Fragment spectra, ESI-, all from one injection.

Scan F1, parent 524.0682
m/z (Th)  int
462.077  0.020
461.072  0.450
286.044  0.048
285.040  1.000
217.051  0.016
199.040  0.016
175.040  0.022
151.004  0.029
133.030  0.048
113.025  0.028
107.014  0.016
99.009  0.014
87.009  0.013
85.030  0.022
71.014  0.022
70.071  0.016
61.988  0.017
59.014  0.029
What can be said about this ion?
Ion C21H18NO15-; neutral C21H19NO15, RDBE 13; structure open. Energy setting: 27.5.
Assigned peaks: 285.040 = C15H9O6-; 133.030 = C8H5O2-

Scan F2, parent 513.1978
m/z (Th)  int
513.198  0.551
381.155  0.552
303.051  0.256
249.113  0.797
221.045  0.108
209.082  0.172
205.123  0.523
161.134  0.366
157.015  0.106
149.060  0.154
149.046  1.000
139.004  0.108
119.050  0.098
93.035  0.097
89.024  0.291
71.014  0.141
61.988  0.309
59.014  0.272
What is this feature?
The ion is C24H33O12-. Confidence 0.95. Energy setting: 27.5.
Assigned peaks: 513.198 = precursor; 381.155 = C19H25O8-; 249.113 = C14H17O4-; 221.045 = C11H9O5-; 209.082 = C11H13O4-; 205.123 = C13H17O2-; 161.134 = C12H17-; 157.015 = C6H5O5-; 149.060 = C9H9O2-; 149.046 = C5H9O5-; 119.050 = C8H7O-; 93.035 = C6H5O-; 89.024 = C3H5O3-; 71.014 = C3H3O2-; 59.014 = C2H3O2-

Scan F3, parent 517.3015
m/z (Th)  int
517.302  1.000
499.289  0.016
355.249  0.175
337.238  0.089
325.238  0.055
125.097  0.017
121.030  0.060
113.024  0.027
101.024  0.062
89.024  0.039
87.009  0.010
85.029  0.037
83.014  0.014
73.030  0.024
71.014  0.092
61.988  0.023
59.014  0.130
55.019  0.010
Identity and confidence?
The ion is C26H45O10-. Confidence 0.99. Energy setting: 27.5.
Assigned peaks: 517.302 = precursor; 355.249 = C20H35O5-; 337.238 = C20H33O4-; 325.238 = C19H33O4-; 125.097 = C8H13O-; 121.030 = C7H5O2-; 113.024 = C5H5O3-; 101.024 = C4H5O3-; 89.024 = C3H5O3-; 87.009 = C3H3O3-; 85.029 = C4H5O2-; 83.014 = C4H3O2-; 73.030 = C3H5O2-; 71.014 = C3H3O2-; 59.014 = C2H3O2-; 55.019 = C3H3O-

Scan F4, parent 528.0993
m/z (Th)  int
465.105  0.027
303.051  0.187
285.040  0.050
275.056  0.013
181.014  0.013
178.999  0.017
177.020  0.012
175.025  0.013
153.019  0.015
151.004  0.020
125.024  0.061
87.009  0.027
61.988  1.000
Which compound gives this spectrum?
Formula only (level 4): ion C21H22NO15-; adduct uncertain. Energy setting: 27.5.
Assigned peaks: 303.051 = C15H11O7-; 285.040 = C15H9O6-; 125.024 = C6H5O3-

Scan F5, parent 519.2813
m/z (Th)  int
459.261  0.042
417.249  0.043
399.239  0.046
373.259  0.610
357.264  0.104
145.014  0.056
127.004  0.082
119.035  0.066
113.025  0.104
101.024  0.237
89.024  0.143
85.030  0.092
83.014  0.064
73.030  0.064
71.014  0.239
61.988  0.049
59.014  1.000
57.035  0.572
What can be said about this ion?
Formula only (level 4): ion C25H43O11-; adduct uncertain. Energy setting: 27.5.
Assigned peaks: 459.261 = C23H39O9-; 399.239 = C21H35O7-; 373.259 = C20H37O6-; 357.264 = C20H37O5-; 145.014 = C5H5O5-; 127.004 = C5H3O4-; 119.035 = C4H7O4-; 113.025 = C5H5O3-; 101.024 = C4H5O3-; 89.024 = C3H5O3-; 85.030 = C4H5O2-; 83.014 = C4H3O2-; 73.030 = C3H5O2-; 71.014 = C3H3O2-; 59.014 = C2H3O2-; 57.035 = C3H5O-

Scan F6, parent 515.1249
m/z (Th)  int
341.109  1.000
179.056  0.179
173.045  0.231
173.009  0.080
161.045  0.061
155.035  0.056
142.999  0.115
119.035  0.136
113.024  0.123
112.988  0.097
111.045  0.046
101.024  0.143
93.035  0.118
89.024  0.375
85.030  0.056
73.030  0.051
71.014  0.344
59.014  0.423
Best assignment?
The ion is C18H27O17-. Confidence 0.97. Energy setting: 27.5.
Assigned peaks: 341.109 = C12H21O11-; 179.056 = C6H11O6-; 173.045 = C7H9O5-; 173.009 = C6H5O6-; 161.045 = C6H9O5-; 155.035 = C7H7O4-; 142.999 = C5H3O5-; 119.035 = C4H7O4-; 113.024 = C5H5O3-; 112.988 = C4HO4-; 111.045 = C6H7O2-; 101.024 = C4H5O3-; 93.035 = C6H5O-; 89.024 = C3H5O3-; 85.030 = C4H5O2-; 73.030 = C3H5O2-; 71.014 = C3H3O2-; 59.014 = C2H3O2-

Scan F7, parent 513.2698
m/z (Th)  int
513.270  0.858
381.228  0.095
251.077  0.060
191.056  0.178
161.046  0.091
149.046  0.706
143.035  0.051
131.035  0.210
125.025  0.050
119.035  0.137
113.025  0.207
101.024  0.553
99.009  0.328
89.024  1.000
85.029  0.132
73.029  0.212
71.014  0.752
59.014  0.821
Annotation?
Likely formula C26H42O10 ([M-H]-, ion C26H41O10-). Likely class: Prenol lipids. Confidence 0.99. Energy setting: 27.5.
Assigned peaks: 513.270 = precursor; 251.077 = C9H15O8-; 191.056 = C7H11O6-; 161.046 = C6H9O5-; 149.046 = C5H9O5-; 143.035 = C6H7O4-; 131.035 = C5H7O4-; 125.025 = C6H5O3-; 119.035 = C4H7O4-; 113.025 = C5H5O3-; 101.024 = C4H5O3-; 99.009 = C4H3O3-; 89.024 = C3H5O3-; 85.029 = C4H5O2-; 73.029 = C3H5O2-; 71.014 = C3H3O2-; 59.014 = C2H3O2-

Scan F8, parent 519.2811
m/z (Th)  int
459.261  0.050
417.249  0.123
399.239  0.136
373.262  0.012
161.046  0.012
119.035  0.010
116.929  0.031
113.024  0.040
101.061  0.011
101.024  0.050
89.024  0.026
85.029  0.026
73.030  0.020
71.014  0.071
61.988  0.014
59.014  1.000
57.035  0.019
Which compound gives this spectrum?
Tentative composition C25H43O11-. Confidence 0.84. Energy setting: 27.5.
Assigned peaks: 459.261 = C23H39O9-; 417.249 = C21H37O8-; 399.239 = C21H35O7-; 113.024 = C5H5O3-; 101.024 = C4H5O3-; 71.014 = C3H3O2-; 59.014 = C2H3O2-

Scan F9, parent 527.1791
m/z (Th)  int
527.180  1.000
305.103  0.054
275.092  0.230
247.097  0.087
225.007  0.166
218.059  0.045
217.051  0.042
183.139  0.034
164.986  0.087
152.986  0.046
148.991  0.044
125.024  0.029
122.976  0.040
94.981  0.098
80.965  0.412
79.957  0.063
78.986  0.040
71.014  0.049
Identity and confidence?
Likely formula C21H36O13S ([M-H]-, ion C21H35O13S-). Confidence 0.94. Energy setting: 27.5.
Assigned peaks: 527.180 = precursor; 275.092 = C15H15O5-; 247.097 = C14H15O4-; 225.007 = C6H9O7S-; 218.059 = C12H10O4-•; 217.051 = C12H9O4-; 183.139 = C11H19O2-; 164.986 = C4H5O5S-; 152.986 = C3H5O5S-; 148.991 = C4H5O4S-; 125.024 = C6H5O3-; 122.976 = C2H3O4S-; 94.981 = CH3O3S-; 80.965 = HO3S-; 78.986 = CH3O2S-; 71.014 = C3H3O2-

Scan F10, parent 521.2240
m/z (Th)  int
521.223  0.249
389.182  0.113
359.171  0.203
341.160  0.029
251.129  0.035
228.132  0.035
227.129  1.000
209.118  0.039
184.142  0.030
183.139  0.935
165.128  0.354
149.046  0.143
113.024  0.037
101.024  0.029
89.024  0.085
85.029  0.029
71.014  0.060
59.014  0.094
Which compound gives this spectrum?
The ion is C23H37O13-. Confidence 0.97. Energy setting: 27.5.
Assigned peaks: 521.223 = precursor; 389.182 = C18H29O9-; 359.171 = C17H27O8-; 227.129 = C12H19O4-; 183.139 = C11H19O2-; 165.128 = C11H17O-; 149.046 = C5H9O5-; 89.024 = C3H5O3-; 71.014 = C3H3O2-; 59.014 = C2H3O2-

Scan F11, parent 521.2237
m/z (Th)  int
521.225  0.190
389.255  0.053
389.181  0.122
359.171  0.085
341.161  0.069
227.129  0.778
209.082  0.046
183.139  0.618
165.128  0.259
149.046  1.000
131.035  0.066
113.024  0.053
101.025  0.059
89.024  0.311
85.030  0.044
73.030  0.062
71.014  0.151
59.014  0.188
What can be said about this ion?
The ion is C23H37O13-. Confidence 0.97. Energy setting: 27.5.
Assigned peaks: 521.225 = precursor; 389.255 = C20H37O7-; 389.181 = C18H29O9-; 359.171 = C17H27O8-; 341.161 = C17H25O7-; 227.129 = C12H19O4-; 209.082 = C11H13O4-; 183.139 = C11H19O2-; 165.128 = C11H17O-; 149.046 = C5H9O5-; 131.035 = C5H7O4-; 113.024 = C5H5O3-; 101.025 = C4H5O3-; 89.024 = C3H5O3-; 85.030 = C4H5O2-; 73.030 = C3H5O2-; 71.014 = C3H3O2-; 59.014 = C2H3O2-

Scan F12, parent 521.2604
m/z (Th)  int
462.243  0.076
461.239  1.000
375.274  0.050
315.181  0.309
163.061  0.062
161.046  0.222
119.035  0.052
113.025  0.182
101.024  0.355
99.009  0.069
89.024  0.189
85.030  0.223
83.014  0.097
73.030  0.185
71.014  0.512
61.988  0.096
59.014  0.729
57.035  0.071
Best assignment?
The ion is C24H41O12-. Confidence 1.00. Energy setting: 27.5.
Assigned peaks: 461.239 = C22H37O10-; 315.181 = C16H27O6-; 163.061 = C6H11O5-; 161.046 = C6H9O5-; 119.035 = C4H7O4-; 113.025 = C5H5O3-; 101.024 = C4H5O3-; 99.009 = C4H3O3-; 89.024 = C3H5O3-; 85.030 = C4H5O2-; 83.014 = C4H3O2-; 73.030 = C3H5O2-; 71.014 = C3H3O2-; 59.014 = C2H3O2-; 57.035 = C3H5O-

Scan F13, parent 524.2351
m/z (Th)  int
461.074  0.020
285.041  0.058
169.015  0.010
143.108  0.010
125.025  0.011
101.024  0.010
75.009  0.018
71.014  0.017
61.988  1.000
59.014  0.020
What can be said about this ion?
The ion is best explained as C22H38NO13-. Energy setting: 27.5.
Assigned peaks: 285.041 = C15H9O6-

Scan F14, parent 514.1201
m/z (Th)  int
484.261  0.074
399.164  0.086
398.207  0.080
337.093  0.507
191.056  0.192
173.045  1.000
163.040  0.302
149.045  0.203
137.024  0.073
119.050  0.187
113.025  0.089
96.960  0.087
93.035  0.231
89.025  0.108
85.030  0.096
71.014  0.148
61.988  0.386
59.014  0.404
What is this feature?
Precursor ion composition C21H24NO14-; no structure assigned. Energy setting: 27.5.
Assigned peaks: 337.093 = C16H17O8-; 191.056 = C7H11O6-; 173.045 = C7H9O5-; 163.040 = C9H7O3-; 149.045 = C5H9O5-; 137.024 = C7H5O3-; 119.050 = C8H7O-; 113.025 = C5H5O3-; 93.035 = C6H5O-; 89.025 = C3H5O3-; 85.030 = C4H5O2-; 71.014 = C3H3O2-; 59.014 = C2H3O2-

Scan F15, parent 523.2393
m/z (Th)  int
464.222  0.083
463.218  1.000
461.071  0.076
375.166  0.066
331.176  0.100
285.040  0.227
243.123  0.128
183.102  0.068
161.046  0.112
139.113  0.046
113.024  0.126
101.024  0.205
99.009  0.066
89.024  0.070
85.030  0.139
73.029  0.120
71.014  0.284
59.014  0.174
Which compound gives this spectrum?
Likely formula C21H36O11 ([M+CH3COO]-, ion C23H39O13-). Confidence 0.91. Energy setting: 27.5.
Assigned peaks: 463.218 = C21H35O11-; 375.166 = C17H27O9-; 331.176 = C16H27O7-; 285.040 = C15H9O6-; 243.123 = C12H19O5-; 183.102 = C10H15O3-; 161.046 = C6H9O5-; 139.113 = C9H15O-; 113.024 = C5H5O3-; 101.024 = C4H5O3-; 99.009 = C4H3O3-; 89.024 = C3H5O3-; 85.030 = C4H5O2-; 73.029 = C3H5O2-; 71.014 = C3H3O2-; 59.014 = C2H3O2-

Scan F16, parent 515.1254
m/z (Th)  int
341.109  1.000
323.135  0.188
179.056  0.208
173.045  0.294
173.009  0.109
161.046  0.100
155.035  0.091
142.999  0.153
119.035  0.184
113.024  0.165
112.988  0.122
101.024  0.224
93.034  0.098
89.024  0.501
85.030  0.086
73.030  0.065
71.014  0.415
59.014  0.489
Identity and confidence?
The ion is C18H27O17-. Confidence 0.97. Energy setting: 27.5.
Assigned peaks: 341.109 = C12H21O11-; 323.135 = C13H23O9-; 179.056 = C6H11O6-; 173.045 = C7H9O5-; 173.009 = C6H5O6-; 161.046 = C6H9O5-; 155.035 = C7H7O4-; 142.999 = C5H3O5-; 119.035 = C4H7O4-; 113.024 = C5H5O3-; 112.988 = C4HO4-; 101.024 = C4H5O3-; 93.034 = C6H5O-; 89.024 = C3H5O3-; 85.030 = C4H5O2-; 73.030 = C3H5O2-; 71.014 = C3H3O2-; 59.014 = C2H3O2-

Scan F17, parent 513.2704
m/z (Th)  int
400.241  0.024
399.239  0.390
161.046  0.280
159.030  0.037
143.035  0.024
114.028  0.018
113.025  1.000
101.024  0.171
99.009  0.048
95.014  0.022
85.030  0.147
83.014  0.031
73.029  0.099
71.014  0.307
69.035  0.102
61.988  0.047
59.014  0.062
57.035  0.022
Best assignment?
The ion is C26H41O10-. Likely class: Prenol lipids. Confidence 1.00. Energy setting: 27.5.
Assigned peaks: 399.239 = C21H35O7-; 161.046 = C6H9O5-; 113.025 = C5H5O3-; 101.024 = C4H5O3-; 99.009 = C4H3O3-; 85.030 = C4H5O2-; 73.029 = C3H5O2-; 71.014 = C3H3O2-; 69.035 = C4H5O-; 59.014 = C2H3O2-

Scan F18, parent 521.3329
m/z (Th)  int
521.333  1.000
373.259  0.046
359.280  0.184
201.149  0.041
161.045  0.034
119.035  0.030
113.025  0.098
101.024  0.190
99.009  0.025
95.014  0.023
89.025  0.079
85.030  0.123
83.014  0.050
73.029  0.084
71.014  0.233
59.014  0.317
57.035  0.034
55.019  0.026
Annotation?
Likely formula C26H50O10 ([M-H]-, ion C26H49O10-). Confidence 0.98. Energy setting: 27.5.
Assigned peaks: 521.333 = precursor; 373.259 = C20H37O6-; 359.280 = C20H39O5-; 201.149 = C11H21O3-; 161.045 = C6H9O5-; 119.035 = C4H7O4-; 113.025 = C5H5O3-; 101.024 = C4H5O3-; 99.009 = C4H3O3-; 95.014 = C5H3O2-; 89.025 = C3H5O3-; 85.030 = C4H5O2-; 83.014 = C4H3O2-; 73.029 = C3H5O2-; 71.014 = C3H3O2-; 59.014 = C2H3O2-; 57.035 = C3H5O-; 55.019 = C3H3O-

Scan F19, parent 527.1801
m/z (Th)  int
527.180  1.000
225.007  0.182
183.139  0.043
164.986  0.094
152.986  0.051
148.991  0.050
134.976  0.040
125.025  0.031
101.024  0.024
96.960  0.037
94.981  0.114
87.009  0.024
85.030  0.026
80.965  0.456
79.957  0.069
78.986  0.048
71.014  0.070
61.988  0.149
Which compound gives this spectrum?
The ion is C21H35O13S-. Confidence 0.98. Energy setting: 27.5.
Assigned peaks: 527.180 = precursor; 225.007 = C6H9O7S-; 183.139 = C11H19O2-; 164.986 = C4H5O5S-; 152.986 = C3H5O5S-; 148.991 = C4H5O4S-; 134.976 = C3H3O4S-; 125.025 = C6H5O3-; 101.024 = C4H5O3-; 96.960 = HO4S-; 94.981 = CH3O3S-; 87.009 = C3H3O3-; 85.030 = C4H5O2-; 80.965 = HO3S-; 78.986 = CH3O2S-; 71.014 = C3H3O2-

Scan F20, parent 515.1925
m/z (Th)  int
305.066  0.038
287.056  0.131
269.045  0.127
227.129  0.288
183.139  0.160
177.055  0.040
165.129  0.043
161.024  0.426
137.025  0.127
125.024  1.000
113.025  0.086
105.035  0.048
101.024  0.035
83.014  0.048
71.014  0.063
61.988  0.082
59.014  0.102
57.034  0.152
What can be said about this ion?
Likely formula C27H32O10 ([M-H]-, ion C27H31O10-). Confidence 0.97. Energy setting: 27.5.
Assigned peaks: 287.056 = C15H11O6-; 269.045 = C15H9O5-; 227.129 = C12H19O4-; 183.139 = C11H19O2-; 177.055 = C10H9O3-; 165.129 = C11H17O-; 161.024 = C9H5O3-; 137.025 = C7H5O3-; 125.024 = C6H5O3-; 113.025 = C5H5O3-; 105.035 = C7H5O-; 83.014 = C4H3O2-; 71.014 = C3H3O2-; 59.014 = C2H3O2-; 57.034 = C3H5O-

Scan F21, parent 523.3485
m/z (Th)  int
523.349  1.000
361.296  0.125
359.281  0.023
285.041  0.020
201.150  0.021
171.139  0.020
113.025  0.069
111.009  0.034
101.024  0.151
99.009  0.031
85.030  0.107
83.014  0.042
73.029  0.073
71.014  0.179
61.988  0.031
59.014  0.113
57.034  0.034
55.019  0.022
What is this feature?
The ion is C26H51O10-. Likely class: Fatty Acyls. Confidence 0.97. Energy setting: 27.5.
Assigned peaks: 523.349 = precursor; 361.296 = C20H41O5-; 359.281 = C20H39O5-; 201.150 = C11H21O3-; 171.139 = C10H19O2-; 113.025 = C5H5O3-; 111.009 = C5H3O3-; 101.024 = C4H5O3-; 99.009 = C4H3O3-; 85.030 = C4H5O2-; 83.014 = C4H3O2-; 73.029 = C3H5O2-; 71.014 = C3H3O2-; 59.014 = C2H3O2-; 57.034 = C3H5O-; 55.019 = C3H3O-

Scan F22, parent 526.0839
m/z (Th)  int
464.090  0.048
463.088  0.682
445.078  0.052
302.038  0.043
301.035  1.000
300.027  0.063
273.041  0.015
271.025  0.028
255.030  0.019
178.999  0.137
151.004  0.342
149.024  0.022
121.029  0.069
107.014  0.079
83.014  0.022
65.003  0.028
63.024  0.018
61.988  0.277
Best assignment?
Formula only (level 4): ion C21H20NO15-; adduct uncertain. Energy setting: 27.5.
Assigned peaks: 301.035 = C15H9O7-; 121.029 = C7H5O2-

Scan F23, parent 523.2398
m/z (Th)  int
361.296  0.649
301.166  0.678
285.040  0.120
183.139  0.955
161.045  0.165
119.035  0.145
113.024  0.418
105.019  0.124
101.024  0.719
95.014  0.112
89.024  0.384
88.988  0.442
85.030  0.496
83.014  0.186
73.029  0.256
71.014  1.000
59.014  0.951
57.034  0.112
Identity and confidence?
Formula only (level 4): ion C23H39O13-; adduct uncertain. Energy setting: 27.5.
Assigned peaks: 301.166 = C15H25O6-; 285.040 = C15H9O6-; 183.139 = C11H19O2-; 161.045 = C6H9O5-; 119.035 = C4H7O4-; 113.024 = C5H5O3-; 105.019 = C3H5O4-; 101.024 = C4H5O3-; 95.014 = C5H3O2-; 89.024 = C3H5O3-; 88.988 = C2HO4-; 85.030 = C4H5O2-; 83.014 = C4H3O2-; 73.029 = C3H5O2-; 71.014 = C3H3O2-; 59.014 = C2H3O2-; 57.034 = C3H5O-

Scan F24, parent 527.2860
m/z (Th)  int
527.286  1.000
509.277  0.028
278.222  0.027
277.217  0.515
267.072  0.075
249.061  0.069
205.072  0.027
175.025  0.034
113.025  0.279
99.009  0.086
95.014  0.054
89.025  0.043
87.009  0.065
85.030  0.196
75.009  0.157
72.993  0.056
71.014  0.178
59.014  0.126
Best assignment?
Likely formula C27H44O10 ([M-H]-, ion C27H43O10-). Confidence 0.99. Energy setting: 27.5.
Possible structures for C27H44O10 [M-H]- (probability): CCC=CCC=CCC=CCCCCCCCC(=O)OCC(O)COC1OC(C(=O)O)C(O)C(O)C1O (in silico) (15%); CCC=CCC=CCC=CCCCCCCCC(=O)OCC(CO)OC1OC(C(=O)O)C(O)C(O)C1O (in silico) (3%); not listed (82%)
Assigned peaks: 527.286 = precursor; 509.277 = C27H41O9-; 277.217 = C18H29O2-; 267.072 = C9H15O9-; 205.072 = C8H13O6-; 175.025 = C6H7O6-; 113.025 = C5H5O3-; 99.009 = C4H3O3-; 95.014 = C5H3O2-; 89.025 = C3H5O3-; 87.009 = C3H3O3-; 85.030 = C4H5O2-; 75.009 = C2H3O3-; 72.993 = C2HO3-; 71.014 = C3H3O2-; 59.014 = C2H3O2-

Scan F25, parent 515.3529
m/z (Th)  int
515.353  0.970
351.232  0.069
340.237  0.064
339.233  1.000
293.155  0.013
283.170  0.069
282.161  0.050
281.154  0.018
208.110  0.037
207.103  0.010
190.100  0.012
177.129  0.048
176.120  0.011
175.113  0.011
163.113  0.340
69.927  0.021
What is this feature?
Likely formula C35H48O3 ([M-H]-, ion C35H47O3-). Confidence 1.00. Energy setting: 27.5.
Assigned peaks: 515.353 = precursor; 339.233 = C23H31O2-; 283.170 = C19H23O2-; 177.129 = C12H17O-; 163.113 = C11H15O-

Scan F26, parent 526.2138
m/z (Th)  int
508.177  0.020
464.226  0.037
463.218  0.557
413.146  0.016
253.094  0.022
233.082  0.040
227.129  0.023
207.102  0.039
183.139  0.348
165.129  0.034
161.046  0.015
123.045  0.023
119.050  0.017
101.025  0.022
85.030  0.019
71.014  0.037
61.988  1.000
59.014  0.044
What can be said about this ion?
The ion is C21H36NO14-. Confidence 0.93. Energy setting: 27.5.
Assigned peaks: 233.082 = C13H13O4-; 183.139 = C11H19O2-; 59.014 = C2H3O2-

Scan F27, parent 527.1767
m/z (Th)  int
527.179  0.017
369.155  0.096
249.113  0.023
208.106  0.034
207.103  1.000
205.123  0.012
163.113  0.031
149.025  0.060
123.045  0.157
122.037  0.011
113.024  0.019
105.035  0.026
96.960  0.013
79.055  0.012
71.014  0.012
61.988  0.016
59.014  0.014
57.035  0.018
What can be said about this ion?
Tentative composition C24H31O13-. Confidence 0.79. Energy setting: 27.5.
Assigned peaks: 527.179 = precursor; 369.155 = C18H25O8-; 207.103 = C12H15O3-; 149.025 = C8H5O3-; 123.045 = C7H7O2-

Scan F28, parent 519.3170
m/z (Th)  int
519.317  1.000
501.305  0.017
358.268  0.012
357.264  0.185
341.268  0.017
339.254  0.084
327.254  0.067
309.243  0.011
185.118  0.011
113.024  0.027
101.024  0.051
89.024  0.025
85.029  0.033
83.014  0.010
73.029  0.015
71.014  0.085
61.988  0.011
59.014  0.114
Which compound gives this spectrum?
Likely formula C26H48O10 ([M-H]-, ion C26H47O10-). Confidence 0.99. Energy setting: 27.5.
Assigned peaks: 519.317 = precursor; 357.264 = C20H37O5-; 339.254 = C20H35O4-; 327.254 = C19H35O4-; 309.243 = C19H33O3-; 185.118 = C10H17O3-; 113.024 = C5H5O3-; 101.024 = C4H5O3-; 89.024 = C3H5O3-; 85.029 = C4H5O2-; 83.014 = C4H3O2-; 73.029 = C3H5O2-; 71.014 = C3H3O2-; 59.014 = C2H3O2-

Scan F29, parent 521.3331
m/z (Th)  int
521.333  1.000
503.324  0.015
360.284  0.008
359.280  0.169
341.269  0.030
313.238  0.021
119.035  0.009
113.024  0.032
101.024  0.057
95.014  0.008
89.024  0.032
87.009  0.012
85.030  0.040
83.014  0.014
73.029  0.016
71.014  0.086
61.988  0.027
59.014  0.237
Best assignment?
The ion is C26H49O10-. Confidence 1.00. Energy setting: 27.5.
Assigned peaks: 521.333 = precursor; 503.324 = C26H47O9-; 359.280 = C20H39O5-; 341.269 = C20H37O4-; 313.238 = C18H33O4-; 113.024 = C5H5O3-; 101.024 = C4H5O3-; 89.024 = C3H5O3-; 87.009 = C3H3O3-; 85.030 = C4H5O2-; 83.014 = C4H3O2-; 73.029 = C3H5O2-; 71.014 = C3H3O2-; 59.014 = C2H3O2-

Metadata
Source given for the study: Biancaea decapetala
Instrument: Q Exactive
Study: Reference metabolome of Biancaea decapetala, several tissues, redundant spectra removed
